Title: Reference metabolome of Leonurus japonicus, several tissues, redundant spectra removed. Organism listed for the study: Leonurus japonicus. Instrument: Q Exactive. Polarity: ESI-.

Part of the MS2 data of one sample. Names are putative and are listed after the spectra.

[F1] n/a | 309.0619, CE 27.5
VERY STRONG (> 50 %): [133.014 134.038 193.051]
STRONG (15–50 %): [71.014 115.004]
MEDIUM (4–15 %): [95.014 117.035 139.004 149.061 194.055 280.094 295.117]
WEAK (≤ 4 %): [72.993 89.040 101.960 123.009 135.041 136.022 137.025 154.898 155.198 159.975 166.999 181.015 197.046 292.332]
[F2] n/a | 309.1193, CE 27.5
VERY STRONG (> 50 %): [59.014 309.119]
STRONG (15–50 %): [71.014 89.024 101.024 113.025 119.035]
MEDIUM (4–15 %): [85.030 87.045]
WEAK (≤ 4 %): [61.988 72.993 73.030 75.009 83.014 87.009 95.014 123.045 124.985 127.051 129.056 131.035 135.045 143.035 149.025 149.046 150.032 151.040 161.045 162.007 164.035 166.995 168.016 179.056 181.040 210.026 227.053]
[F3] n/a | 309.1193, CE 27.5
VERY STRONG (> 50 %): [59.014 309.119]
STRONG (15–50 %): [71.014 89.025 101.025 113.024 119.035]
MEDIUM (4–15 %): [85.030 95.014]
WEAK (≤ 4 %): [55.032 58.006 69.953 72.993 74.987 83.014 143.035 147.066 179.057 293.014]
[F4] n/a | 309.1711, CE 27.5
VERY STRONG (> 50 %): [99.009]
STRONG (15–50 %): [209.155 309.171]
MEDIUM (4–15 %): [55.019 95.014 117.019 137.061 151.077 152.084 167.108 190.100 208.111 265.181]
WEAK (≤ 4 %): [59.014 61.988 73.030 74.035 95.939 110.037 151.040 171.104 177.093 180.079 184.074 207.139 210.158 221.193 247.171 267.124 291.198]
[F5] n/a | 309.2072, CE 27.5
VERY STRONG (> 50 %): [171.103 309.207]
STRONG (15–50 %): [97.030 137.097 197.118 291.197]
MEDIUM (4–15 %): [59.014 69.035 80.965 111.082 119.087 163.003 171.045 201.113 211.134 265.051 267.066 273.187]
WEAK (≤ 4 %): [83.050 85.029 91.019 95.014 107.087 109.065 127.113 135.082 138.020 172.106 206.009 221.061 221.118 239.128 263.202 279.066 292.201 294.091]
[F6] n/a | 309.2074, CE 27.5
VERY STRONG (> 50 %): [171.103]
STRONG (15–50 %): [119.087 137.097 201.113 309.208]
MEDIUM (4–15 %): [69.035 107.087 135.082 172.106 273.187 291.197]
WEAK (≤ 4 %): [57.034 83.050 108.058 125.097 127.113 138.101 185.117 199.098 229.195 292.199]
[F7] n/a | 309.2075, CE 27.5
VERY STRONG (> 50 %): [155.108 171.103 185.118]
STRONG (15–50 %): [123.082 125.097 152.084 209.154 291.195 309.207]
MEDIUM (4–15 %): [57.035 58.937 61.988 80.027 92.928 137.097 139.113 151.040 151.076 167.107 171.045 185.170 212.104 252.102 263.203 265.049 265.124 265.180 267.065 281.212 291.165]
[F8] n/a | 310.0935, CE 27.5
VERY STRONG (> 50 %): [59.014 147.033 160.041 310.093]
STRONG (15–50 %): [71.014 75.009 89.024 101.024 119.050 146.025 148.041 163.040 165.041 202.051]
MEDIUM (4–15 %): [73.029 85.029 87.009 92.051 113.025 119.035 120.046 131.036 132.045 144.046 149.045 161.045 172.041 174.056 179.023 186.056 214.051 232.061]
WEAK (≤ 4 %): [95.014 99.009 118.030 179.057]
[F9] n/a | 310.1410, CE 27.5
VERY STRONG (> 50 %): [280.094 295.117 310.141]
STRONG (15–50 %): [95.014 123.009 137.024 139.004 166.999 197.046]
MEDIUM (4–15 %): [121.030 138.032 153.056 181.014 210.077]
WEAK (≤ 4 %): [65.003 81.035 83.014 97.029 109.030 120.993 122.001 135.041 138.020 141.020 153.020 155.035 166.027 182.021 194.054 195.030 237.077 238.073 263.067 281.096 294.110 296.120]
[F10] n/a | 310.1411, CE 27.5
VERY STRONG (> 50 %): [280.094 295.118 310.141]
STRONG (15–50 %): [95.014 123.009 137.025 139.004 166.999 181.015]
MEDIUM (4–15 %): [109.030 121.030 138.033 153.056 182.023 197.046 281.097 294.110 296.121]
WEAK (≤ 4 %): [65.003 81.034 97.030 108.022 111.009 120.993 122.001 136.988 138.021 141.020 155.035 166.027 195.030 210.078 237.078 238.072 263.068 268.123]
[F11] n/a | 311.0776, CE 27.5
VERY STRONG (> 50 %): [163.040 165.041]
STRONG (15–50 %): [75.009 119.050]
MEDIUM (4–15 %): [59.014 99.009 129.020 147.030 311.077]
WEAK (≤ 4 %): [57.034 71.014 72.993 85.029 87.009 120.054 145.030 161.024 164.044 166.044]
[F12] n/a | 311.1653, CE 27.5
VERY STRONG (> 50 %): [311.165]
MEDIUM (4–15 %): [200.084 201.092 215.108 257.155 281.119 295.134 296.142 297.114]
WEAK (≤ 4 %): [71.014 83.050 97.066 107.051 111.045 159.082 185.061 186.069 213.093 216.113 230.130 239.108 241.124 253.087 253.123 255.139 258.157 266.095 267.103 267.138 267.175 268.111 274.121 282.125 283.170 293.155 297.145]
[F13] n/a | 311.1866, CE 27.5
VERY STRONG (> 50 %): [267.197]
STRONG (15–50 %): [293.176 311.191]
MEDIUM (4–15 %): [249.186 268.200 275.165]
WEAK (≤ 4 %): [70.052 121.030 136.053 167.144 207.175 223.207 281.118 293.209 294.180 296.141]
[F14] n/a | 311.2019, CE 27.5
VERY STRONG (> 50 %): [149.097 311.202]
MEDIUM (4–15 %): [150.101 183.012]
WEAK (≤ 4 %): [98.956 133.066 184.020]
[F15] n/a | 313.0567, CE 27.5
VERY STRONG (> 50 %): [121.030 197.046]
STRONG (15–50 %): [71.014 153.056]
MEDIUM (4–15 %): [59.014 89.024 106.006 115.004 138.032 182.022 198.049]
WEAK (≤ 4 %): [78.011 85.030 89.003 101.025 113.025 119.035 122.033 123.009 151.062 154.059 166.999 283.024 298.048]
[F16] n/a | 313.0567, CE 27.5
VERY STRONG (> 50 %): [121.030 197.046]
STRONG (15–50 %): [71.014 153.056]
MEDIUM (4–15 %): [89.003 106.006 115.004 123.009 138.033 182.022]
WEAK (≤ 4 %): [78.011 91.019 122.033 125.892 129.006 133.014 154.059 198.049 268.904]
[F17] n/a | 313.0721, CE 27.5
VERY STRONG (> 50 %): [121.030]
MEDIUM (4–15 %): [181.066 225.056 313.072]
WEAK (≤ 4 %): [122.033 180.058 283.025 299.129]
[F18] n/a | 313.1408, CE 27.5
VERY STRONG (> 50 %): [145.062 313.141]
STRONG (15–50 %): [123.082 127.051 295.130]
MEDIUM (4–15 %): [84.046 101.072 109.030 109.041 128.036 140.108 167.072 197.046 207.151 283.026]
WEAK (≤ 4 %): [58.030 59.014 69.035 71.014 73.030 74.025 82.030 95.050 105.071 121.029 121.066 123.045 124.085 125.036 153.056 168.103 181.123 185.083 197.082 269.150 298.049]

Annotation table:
F1 (309.0619): Tentative: feruloyl malate (C14H14O8, [M-H]-), COc1cc(C=CC(=O)OC(CC(=O)O)C(=O)O)ccc1O, or a close isomer.
Fragment ions: 71.014 C3H3O2- | 72.993 C2HO3- | 89.040 C7H5- | 115.004 C4H3O4- | 117.035 C8H5O- | 133.014 C4H5O5- | 134.038 C8H6O2-• | 149.061 C9H9O2- | 193.051 C10H9O4-
F2 (309.1193): The ion is C12H21O9-.
Fragment ions: 59.014 C2H3O2- | 71.014 C3H3O2- | 85.030 C4H5O2- | 87.045 C4H7O2- | 89.024 C3H5O3- | 101.024 C4H5O3- | 113.025 C5H5O3- | 119.035 C4H7O4- | 309.119 precursor
F3 (309.1193): The ion is C12H21O9-.
Fragment ions: 59.014 C2H3O2- | 71.014 C3H3O2- | 85.030 C4H5O2- | 89.025 C3H5O3- | 95.014 C5H3O2- | 101.025 C4H5O3- | 113.024 C5H5O3- | 119.035 C4H7O4- | 309.119 precursor
F4 (309.1711): The ion is C17H25O5-.
Fragment ions: 55.019 C3H3O- | 95.014 C5H3O2- | 99.009 C4H3O3- | 117.019 C4H5O4- | 137.061 C8H9O2- | 151.077 C9H11O2- | 152.084 C9H12O2-• | 167.108 C10H15O2- | 208.111 C12H16O3-• | 209.155 C13H21O2- | 265.181 C16H25O3- (CO2 lost) | 309.171 precursor
F5 (309.2072): The ion is C18H29O4-.
Fragment ions: 59.014 C2H3O2- | 69.035 C4H5O- | 85.029 C4H5O2- | 97.030 C5H5O2- | 111.082 C7H11O- | 119.087 C9H11- | 135.082 C9H11O- | 137.097 C9H13O- | 171.103 C9H15O3- | 197.118 C11H17O3- | 201.113 C10H17O4- | 211.134 C12H19O3- (C6H10O lost) | 221.118 C13H17O3- (C5H12O lost) | 263.202 C17H27O2- (CH2O2 lost) | 273.187 C18H25O2- (2 H2O lost) | 291.197 C18H27O3- (H2O lost) | 309.207 precursor
F6 (309.2074): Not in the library, but it fragments like FA 18:2;O3 offset by -18.0106 = -H2O. That gives C18H29O4-. Most simply water lost: an anhydro form, or an in-source dehydration ion of the same compound, position undetermined. The scaffold is a hypothesis.
Fragment ions: 69.035 C4H5O- | 107.087 C8H11- | 119.087 C9H11- | 125.097 C8H13O- | 135.082 C9H11O- | 137.097 C9H13O- | 171.103 C9H15O3- | 201.113 C10H17O4- | 273.187 C18H25O2- (2 H2O lost) | 291.197 C18H27O3- (H2O lost) | 309.208 precursor
F7 (309.2075): The ion is C18H29O4-.
Fragment ions: 57.035 C3H5O- | 123.082 C8H11O- | 125.097 C8H13O- | 137.097 C9H13O- | 139.113 C9H15O- | 151.040 C8H7O3- | 151.076 C9H11O2- | 152.084 C9H12O2-• | 155.108 C9H15O2- | 167.107 C10H15O2- | 171.103 C9H15O3- | 185.118 C10H17O3- | 209.154 C13H21O2- | 263.203 C17H27O2- (CH2O2 lost) | 281.212 C17H29O3- (CO lost) | 309.207 precursor
F8 (310.0935): Ion C14H16NO7-, likely [M-H]- of C14H17NO7; structure open.
Fragment ions: 59.014 C2H3O2- | 71.014 C3H3O2- | 73.029 C3H5O2- | 75.009 C2H3O3- | 85.029 C4H5O2- | 87.009 C3H3O3- | 89.024 C3H5O3- | 92.051 C6H6N- | 101.024 C4H5O3- | 113.025 C5H5O3- | 119.035 C4H7O4- | 119.050 C8H7O- | 120.046 C7H6NO- | 131.036 C5H7O4- | 132.045 C8H6NO- | 144.046 C9H6NO- | 147.033 C8H5NO2-• | 148.041 C8H6NO2- | 160.041 C9H6NO2- | 163.040 C9H7O3- | 165.041 C5H9O6- | 172.041 C10H6NO2- | 174.056 C10H8NO2- | 186.056 C11H8NO2- | 202.051 C11H8NO3- | 214.051 C12H8NO3- (C2H8O4 lost) | 232.061 C12H10NO4- (C2H6O3 lost) | 310.093 precursor
F9 (310.1410): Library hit: Leonurine; C14H21N3O5; [M-H]-; COc1cc(C(=O)OCCCCNC(=N)N)cc(OC)c1O.
Fragment ions: 65.003 C4HO- | 81.035 C5H5O- | 95.014 C5H3O2- | 97.029 C5H5O2- | 109.030 C6H5O2- | 121.030 C7H5O2- | 137.024 C7H5O3- | 138.020 C6H4NO3- | 141.020 C6H5O4- | 153.020 C7H5O4- | 153.056 C8H9O3- (*c1cc(OC)c(O)c(OC)c1) | 155.035 C7H7O4- | 181.014 C8H5O5- | 182.021 C6H4N3O4- | 195.030 C9H7O5- (*OC(=O)c1cc(OC)c(O)c(OC)c1) | 197.046 C9H9O5- (*OC(=O)c1cc(OC)c(O)c(OC)c1) | 210.077 C10H12NO4- | 237.077 C12H13O5- (*CCCOC(=O)c1cc(OC)c(O)c(OC)c1) | 238.073 C11H12NO5- (C3H8N2 lost) | 280.094 C12H14N3O5- (C2H6 lost) | 294.110 C13H16N3O5- (CH4 lost) | 295.117 C13H17N3O5-• | 310.141 precursor
F10 (310.1411): [M-H]- of Leonurine (C14H21N3O5); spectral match. COc1cc(C(=O)OCCCCNC(=N)N)cc(OC)c1O.
Fragment ions: 65.003 C4HO- | 81.034 C5H5O- | 95.014 C5H3O2- | 97.030 C5H5O2- | 109.030 C6H5O2- | 111.009 C5H3O3- | 121.030 C7H5O2- | 137.025 C7H5O3- | 141.020 C6H5O4- | 153.056 C8H9O3- (*c1cc(OC)c(O)c(OC)c1) | 155.035 C7H7O4- | 181.015 C8H5O5- | 195.030 C9H7O5- (*OC(=O)c1cc(OC)c(O)c(OC)c1) | 197.046 C9H9O5- (*OC(=O)c1cc(OC)c(O)c(OC)c1) | 210.078 C10H12NO4- | 237.078 C12H13O5- (*CCCOC(=O)c1cc(OC)c(O)c(OC)c1) | 238.072 C11H12NO5- (C3H8N2 lost) | 280.094 C12H14N3O5- (C2H6 lost) | 294.110 C13H16N3O5- (CH4 lost) | 295.118 C13H17N3O5-• | 310.141 precursor
F11 (311.0776): Ion C14H15O8-, likely [M-H]- of C14H16O8; structure open.
Fragment ions: 59.014 C2H3O2- | 75.009 C2H3O3- | 99.009 C4H3O3- | 119.050 C8H7O- | 129.020 C5H5O4- | 147.030 C5H7O5- | 163.040 C9H7O3- | 165.041 C5H9O6- | 311.077 precursor
F12 (311.1653): Ion C20H23O3-, likely [M-H]- of C20H24O3; structure open.
Fragment ions: 71.014 C3H3O2- | 83.050 C5H7O- | 97.066 C6H9O- | 107.051 C7H7O- | 111.045 C6H7O2- | 159.082 C11H11O- | 185.061 C12H9O2- | 186.069 C12H10O2-• | 200.084 C13H12O2-• | 201.092 C13H13O2- | 213.093 C14H13O2- (C6H10O lost) | 215.108 C14H15O2- (C6H8O lost) | 239.108 C16H15O2- (C4H8O lost) | 241.124 C16H17O2- (C4H6O lost) | 253.087 C16H13O3- (C4H10 lost) | 253.123 C17H17O2- (C3H6O lost) | 255.139 C17H19O2- (C3H4O lost) | 257.155 C17H21O2- (C3H2O lost) | 267.103 C17H15O3- (C3H8 lost) | 268.111 C17H16O3-• | 281.119 C18H17O3- (C2H6 lost) | 283.170 C19H23O2- (CO lost) | 293.155 C20H21O2- (H2O lost) | 295.134 C19H19O3- (CH4 lost) | 296.142 C19H20O3-• | 311.165 precursor
F13 (311.1866): Ion C17H27O5-, likely [M-H]- of C17H28O5; structure open.
Fragment ions: 249.186 C16H25O2- (CH2O3 lost) | 267.197 C16H27O3- (CO2 lost) | 275.165 C17H23O3- (2 H2O lost) | 293.176 C17H25O4- (H2O lost)
Chance of each structure for C17H28O5 [M-H]-: 11-(2-hydroxy-3,4-dimethyl-5-oxofuran-2-yl)undecanoic acid, CC1=C(C)C(O)(CCCCCCCCCCC(=O)O)OC1=O 0.35 | something else 0.65
F14 (311.2019): Ion C21H27O2-, likely [M-H]- of C21H28O2; structure open.
Fragment ions: 149.097 C10H13O- | 311.202 precursor
Chance of each structure for C21H28O2 [M-H]-: 4-tert-butyl-2-[(5-tert-butyl-2-hydroxyphenyl)methyl]phenol, CC(C)(C)c1ccc(O)c(Cc2cc(C(C)(C)C)ccc2O)c1 0.13 | Cc1ccc(C(C)C)c(O)c1Cc1c(C)ccc(C(C)C)c1O 0.09 | 2-tert-butyl-6-[(3-tert-butyl-2-hydroxyphenyl)methyl]phenol, CC(C)(C)c1cccc(Cc2cccc(C(C)(C)C)c2O)c1O 0.05 | 4-butan-2-yl-2-[(5-butan-2-yl-2-hydroxyphenyl)methyl]phenol, CCC(C)c1ccc(O)c(Cc2cc(C(C)CC)ccc2O)c1 0.04 | Cc1cc(Cc2cc(C)c(C(C)C)cc2O)c(O)cc1C(C)C 0.03 | something else 0.66
F15 (313.0567): Ion C13H13O9-, likely [M-H]- of C13H14O9; structure open.
Fragment ions: 59.014 C2H3O2- | 71.014 C3H3O2- | 89.024 C3H5O3- | 115.004 C4H3O4- | 121.030 C7H5O2- | 153.056 C8H9O3- | 197.046 C9H9O5-
Chance of each structure for C13H14O9 [M-H]-: COc1cc(C(=O)OC(CC(=O)O)C(=O)O)cc(OC)c1O (in silico) 0.22 | something else 0.78
F16 (313.0567): Ion C13H13O9-, likely [M-H]- of C13H14O9; structure open. Class: Benzene and substituted derivatives.
Fragment ions: 71.014 C3H3O2- | 115.004 C4H3O4- | 121.030 C7H5O2- | 153.056 C8H9O3- | 197.046 C9H9O5-
Chance of each structure for C13H14O9 [M-H]-: COc1cc(C(=O)OC(CC(=O)O)C(=O)O)cc(OC)c1O (in silico) 0.22 | something else 0.78
F17 (313.0721): Ion C17H13O6-, likely [M-H]- of C17H14O6; structure open.
Fragment ions: 121.030 C7H5O2- | 181.066 C13H9O- | 225.056 C14H9O3- (C3H4O3 lost) | 313.072 precursor
F18 (313.1408): Ion C14H21N2O6-, likely [M-H]- of C14H22N2O6; structure open. Class: Carboxylic acids and derivatives.
Fragment ions: 58.030 C2H4NO- | 71.014 C3H3O2- | 84.046 C4H6NO- | 101.072 C4H9N2O- | 109.030 C6H5O2- | 109.041 C5H5N2O- | 121.029 C7H5O2- | 121.066 C8H9O- | 123.082 C8H11O- | 127.051 C5H7N2O2- | 128.036 C5H6NO3- | 140.108 C8H14NO- | 145.062 C5H9N2O3- | 167.072 C9H11O3- | 168.103 C9H14NO2- | 185.083 C9H13O4- | 197.046 C9H9O5- | 207.151 C12H19N2O- | 295.130 C14H19N2O5- (H2O lost) | 313.141 precursor
